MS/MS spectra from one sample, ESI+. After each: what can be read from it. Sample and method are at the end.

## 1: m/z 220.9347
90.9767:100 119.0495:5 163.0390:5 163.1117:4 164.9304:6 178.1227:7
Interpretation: Not annotated. RT = 4.1 min

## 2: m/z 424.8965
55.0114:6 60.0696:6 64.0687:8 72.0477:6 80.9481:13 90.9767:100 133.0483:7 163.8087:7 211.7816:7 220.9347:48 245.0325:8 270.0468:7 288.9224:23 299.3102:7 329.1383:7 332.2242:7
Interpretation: No confident match or formula. RT = 4.1 min

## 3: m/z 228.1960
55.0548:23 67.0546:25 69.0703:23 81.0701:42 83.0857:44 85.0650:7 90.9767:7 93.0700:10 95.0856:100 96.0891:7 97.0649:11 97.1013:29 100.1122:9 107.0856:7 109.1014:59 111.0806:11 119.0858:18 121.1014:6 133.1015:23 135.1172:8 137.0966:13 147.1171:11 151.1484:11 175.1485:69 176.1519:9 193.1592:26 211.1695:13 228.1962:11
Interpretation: Composition C13H26NO2+; not identified further. Likely class: Fatty Acyls. Confidence 1.00. RT = 4.2 min.
Annotated peaks: 55.0548 C4H7+; 67.0546 C5H7+; 69.0703 C5H9+; 81.0701 C6H9+; 83.0857 C6H11+; 85.0650 C5H9O+; 93.0700 C7H9+; 95.0856 C7H11+; 97.0649 C6H9O+; 97.1013 C7H13+; 100.1122 C6H14N+; 107.0856 C8H11+; 109.1014 C8H13+; 111.0806 C7H11O+; 119.0858 C9H11+; 121.1014 C9H13+; 133.1015 C10H13+ (C3H13NO2 lost); 135.1172 C10H15+ (C3H11NO2 lost); 147.1171 C11H15+ (C2H11NO2 lost); 151.1484 C11H19+ (C2H7NO2 lost); 175.1485 C13H19+ (2 H2O + NH3 lost); 193.1592 C13H21O+ (H2O + NH3 lost); 211.1695 C13H23O2+ (NH3 lost); 228.1962 precursor

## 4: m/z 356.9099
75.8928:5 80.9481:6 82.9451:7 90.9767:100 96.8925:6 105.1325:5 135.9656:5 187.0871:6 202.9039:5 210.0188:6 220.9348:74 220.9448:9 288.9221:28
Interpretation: Not annotated. RT = 4.3 min

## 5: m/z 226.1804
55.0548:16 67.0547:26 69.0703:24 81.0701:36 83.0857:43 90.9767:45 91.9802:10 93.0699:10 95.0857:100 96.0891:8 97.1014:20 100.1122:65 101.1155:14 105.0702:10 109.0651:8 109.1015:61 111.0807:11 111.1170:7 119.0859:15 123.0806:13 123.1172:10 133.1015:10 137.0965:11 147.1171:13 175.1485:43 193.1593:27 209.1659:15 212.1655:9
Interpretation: Composition C13H24NO2+; not identified further. Confidence 0.97. RT = 4.4 min.
Annotated peaks: 55.0548 C4H7+; 67.0547 C5H7+; 69.0703 C5H9+; 81.0701 C6H9+; 83.0857 C6H11+; 93.0699 C7H9+; 95.0857 C7H11+; 97.1014 C7H13+; 100.1122 C6H14N+; 105.0702 C8H9+; 109.0651 C7H9O+; 109.1015 C8H13+; 111.0807 C7H11O+; 111.1170 C8H15+; 119.0859 C9H11+; 123.0806 C8H11O+; 123.1172 C9H15+; 133.1015 C10H13+ (C3H11NO2 lost); 137.0965 C9H13O+ (C4H11NO lost); 147.1171 C11H15+ (C2H9NO2 lost); 212.1655 C12H22NO2+ (CH2 lost)

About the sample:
MS platform: Q Exactive
Study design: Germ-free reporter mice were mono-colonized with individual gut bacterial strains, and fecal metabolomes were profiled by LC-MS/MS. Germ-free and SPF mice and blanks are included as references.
Sample: run type: blank
Study: Mono-Colonized GF Reporter Mice
